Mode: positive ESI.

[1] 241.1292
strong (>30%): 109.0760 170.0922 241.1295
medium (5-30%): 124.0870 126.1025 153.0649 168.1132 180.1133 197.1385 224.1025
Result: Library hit: Anserine; C10H16N4O3; [M+H]+; C(O)(CCN)=NC(Cc1cncn1C)C(=O)O. RT 21 s.
Peaks:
  109.0760 C6H9N2+
  124.0870 C6H10N3+
  126.1025 C6H12N3+
  153.0649 C7H9N2O2+ (piece *C(Cc1cncn1C)C(=O)O)
  168.1132 C8H14N3O+ (C2H3NO2 lost)
  170.0922 C7H12N3O2+ (C3H5NO lost)
  180.1133 C9H14N3O+ (CH3NO2 lost)
  224.1025 C10H14N3O3+ (NH3 lost)
  241.1295 C10H17N4O3+ precursor

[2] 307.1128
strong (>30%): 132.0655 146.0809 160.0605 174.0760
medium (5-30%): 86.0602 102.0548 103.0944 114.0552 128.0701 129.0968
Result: Likely formula C11H18N2O8 ([M+H]+, ion C11H19N2O8+). Likely class: Carboxylic acids and derivatives. (p = 1.00). RT 26 s.
Ranked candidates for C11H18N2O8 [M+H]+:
  CC(C(=O)O)N(CCN(CC(=O)O)CC(=O)O)CC(=O)O: 14%
  COC(=O)CN(CCN(CC(=O)O)CC(=O)O)CC(=O)O (in silico): 4%
  CC(CN(CC(=O)O)CC(=O)O)N(CC(=O)O)CC(=O)O: 3%
  other: 79%
Peaks:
  86.0602 C4H8NO+
  102.0548 C4H8NO2+
  114.0552 C5H8NO2+
  128.0701 C6H10NO2+
  132.0655 C5H10NO3+
  146.0809 C6H12NO3+
  160.0605 C6H10NO4+
  174.0760 C7H12NO4+

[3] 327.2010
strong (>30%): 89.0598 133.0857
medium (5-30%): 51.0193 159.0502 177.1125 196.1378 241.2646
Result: [M+H]+ of C14H30O8: heptaethylene glycol, OCCOCCOCCOCCOCCOCCOCCO. (p = 0.95). RT 135 s.
Ranked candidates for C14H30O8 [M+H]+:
  heptaethylene glycol, OCCOCCOCCOCCOCCOCCOCCO: 95%
  other: 5%
Peaks:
  89.0598 C4H9O2+ (piece *CCOCCO)
  133.0857 C6H13O3+ (piece *CCOCCOCCO)
  177.1125 C8H17O4+ (piece *CCOCCOCCOCCO)

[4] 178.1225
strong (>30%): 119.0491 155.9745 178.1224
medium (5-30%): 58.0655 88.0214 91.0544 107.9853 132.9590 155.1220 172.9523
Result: Ion formula C11H16NO+; adduct and structure open. (p = 1.00). RT 170 s.
Ranked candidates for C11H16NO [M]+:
  trimethyl(phenacyl)azanium, C[N+](C)(C)CC(=O)c1ccccc1: 23%
  (3-formylphenyl)methyl-trimethylazanium, C[N+](C)(C)Cc1cccc(C=O)c1: 18%
  (2-formylphenyl)methyl-trimethylazanium, C[N+](C)(C)Cc1ccccc1C=O: 17%
  (4-formylphenyl)methyl-trimethylazanium, C[N+](C)(C)Cc1ccc(C=O)cc1: 4%
  other: 38%
Peaks:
  58.0655 C3H8N+
  91.0544 C7H7+ (C4H9NO lost)
  119.0491 C8H7O+ (C3H9N lost)
  178.1224 C11H16NO+ precursor

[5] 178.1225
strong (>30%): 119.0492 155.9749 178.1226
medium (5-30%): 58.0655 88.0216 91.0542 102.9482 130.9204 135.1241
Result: Ion formula C11H16NO+; adduct and structure open. (p = 1.00). RT 202 s.
Ranked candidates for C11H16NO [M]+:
  trimethyl(phenacyl)azanium, C[N+](C)(C)CC(=O)c1ccccc1: 23%
  (3-formylphenyl)methyl-trimethylazanium, C[N+](C)(C)Cc1cccc(C=O)c1: 18%
  (2-formylphenyl)methyl-trimethylazanium, C[N+](C)(C)Cc1ccccc1C=O: 17%
  (4-formylphenyl)methyl-trimethylazanium, C[N+](C)(C)Cc1ccc(C=O)cc1: 4%
  other: 38%
Peaks:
  58.0655 C3H8N+
  91.0542 C7H7+ (C4H9NO lost)
  119.0492 C8H7O+ (C3H9N lost)
  178.1226 C11H16NO+ precursor

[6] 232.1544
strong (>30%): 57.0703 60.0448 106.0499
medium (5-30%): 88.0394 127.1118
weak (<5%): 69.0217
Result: Neutral formula C11H21NO4 ([M+H]+); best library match Ser-C8:0, SMILES CCCCCCCC(=O)NC(CO)C(=O)O. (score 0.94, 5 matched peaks). RT 226 s.
Peaks:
  57.0703 C4H9+ (piece *CCCC)
  60.0448 C2H6NO+
  88.0394 C3H6NO2+
  106.0499 C3H8NO3+
  127.1118 C8H15O+ (piece *C(=O)CCCCCCC)

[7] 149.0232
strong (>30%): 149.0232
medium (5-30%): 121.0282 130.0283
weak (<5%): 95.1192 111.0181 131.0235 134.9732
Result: Ion formula C8H5O3+; adduct and structure open. (p = 0.93). RT 272 s.
Peaks:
  121.0282 C7H5O2+ (CO lost)
  149.0232 C8H5O3+ precursor

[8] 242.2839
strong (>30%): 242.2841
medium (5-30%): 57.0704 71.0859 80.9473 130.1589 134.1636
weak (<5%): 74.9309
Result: Ion formula C16H36N+; adduct and structure open. Likely class: Organonitrogen compounds. (p = 1.00). RT 324 s.
Peaks:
  57.0704 C4H9+
  71.0859 C5H11+
  130.1589 C8H20N+
  242.2841 C16H36N+ precursor

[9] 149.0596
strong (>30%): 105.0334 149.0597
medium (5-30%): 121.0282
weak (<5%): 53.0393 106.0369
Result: Likely formula C9H8O2 ([M+H]+, ion C9H9O2+). (p = 0.95). RT 348 s.
Ranked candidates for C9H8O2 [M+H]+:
  Vinyl benzoate, C=COC(=O)c1ccccc1: 37%
  4,5-dihydrochromen-8-one, O=C1C=CCC2=C1OC=CC2: 6%
  other: 57%
Peaks:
  105.0334 C7H5O+ (C2H4O lost)
  121.0282 C7H5O2+ (C2H4 lost)
  149.0597 C9H9O2+ precursor

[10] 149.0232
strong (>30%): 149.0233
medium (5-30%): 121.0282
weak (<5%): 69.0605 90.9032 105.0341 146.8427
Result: Ion formula C8H5O3+; adduct and structure open. (p = 0.99). RT 445 s.
Peaks:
  105.0341 C7H5O+ (CO2 lost)
  121.0282 C7H5O2+ (CO lost)
  149.0233 C8H5O3+ precursor

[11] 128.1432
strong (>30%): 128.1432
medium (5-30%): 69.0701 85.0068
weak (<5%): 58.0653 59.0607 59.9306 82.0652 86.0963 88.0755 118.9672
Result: Likely formula C8H17N ([M+H]+, ion C8H18N+). (p = 0.95). RT 522 s.
Ranked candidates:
  Coniine, CCCC1CCCCN1 as [M+H]+: 5%
  heptaminol, CC(N)CCCC(C)(C)O as [M+H-H2O]+: 4%
  azonane, C1CCCCNCCC1 as [M+H]+: 4%
  other: 87%
Peaks:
  58.0653 C3H8N+ (C5H10 lost)
  69.0701 C5H9+ (C3H9N lost)
  86.0963 C5H12N+ (C3H6 lost)
  128.1432 C8H18N+ precursor

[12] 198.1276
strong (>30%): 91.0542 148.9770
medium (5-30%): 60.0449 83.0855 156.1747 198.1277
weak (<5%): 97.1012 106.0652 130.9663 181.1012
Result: Ion formula C14H16N+; adduct and structure open. Likely class: Benzene and substituted derivatives. (p = 1.00). RT 706 s.
Peaks:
  83.0855 C6H11+
  91.0542 C7H7+
  181.1012 C14H13+ (NH3 lost)
  198.1277 C14H16N+ precursor

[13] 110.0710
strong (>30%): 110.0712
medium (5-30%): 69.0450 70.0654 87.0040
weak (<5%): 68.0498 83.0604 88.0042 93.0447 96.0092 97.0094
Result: Ion formula C5H8N3+; adduct and structure open. (p = 1.00). RT 707 s.
Peaks:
  68.0498 C4H6N+ (CH2N2 lost)
  69.0450 C3H5N2+ (C2H3N lost)
  70.0654 C4H8N+ (CN2 lost)
  83.0604 C4H7N2+ (HCN lost)
  93.0447 C5H5N2+ (NH3 lost)
  110.0712 C5H8N3+ precursor

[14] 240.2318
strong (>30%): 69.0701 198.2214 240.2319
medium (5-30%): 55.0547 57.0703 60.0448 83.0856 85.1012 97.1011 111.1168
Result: Ion formula C15H30NO+; adduct and structure open. (p = 1.00). RT 709 s.
Peaks:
  55.0547 C4H7+
  57.0703 C4H9+
  60.0448 C2H6NO+
  69.0701 C5H9+
  83.0856 C6H11+
  85.1012 C6H13+
  97.1011 C7H13+
  111.1168 C8H15+
  198.2214 C13H28N+ (C2H2O lost)
  240.2319 C15H30NO+ precursor

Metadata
Source: Rattus norvegicus
Acquired on: Q Exactive
Preparation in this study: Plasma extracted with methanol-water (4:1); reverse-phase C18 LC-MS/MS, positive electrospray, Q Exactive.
Light cycle: circadian disruption
Extract: methanol-water (4:1)
Material: blood plasma
Time: day 60
Treatment: control diet
Strain: Sprague-Dawley
Latitude and longitude as deposited: 40.10 N, 102.50 W
Method: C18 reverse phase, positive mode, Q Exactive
Data set: ONR Primary - Rat - plasma
Accession: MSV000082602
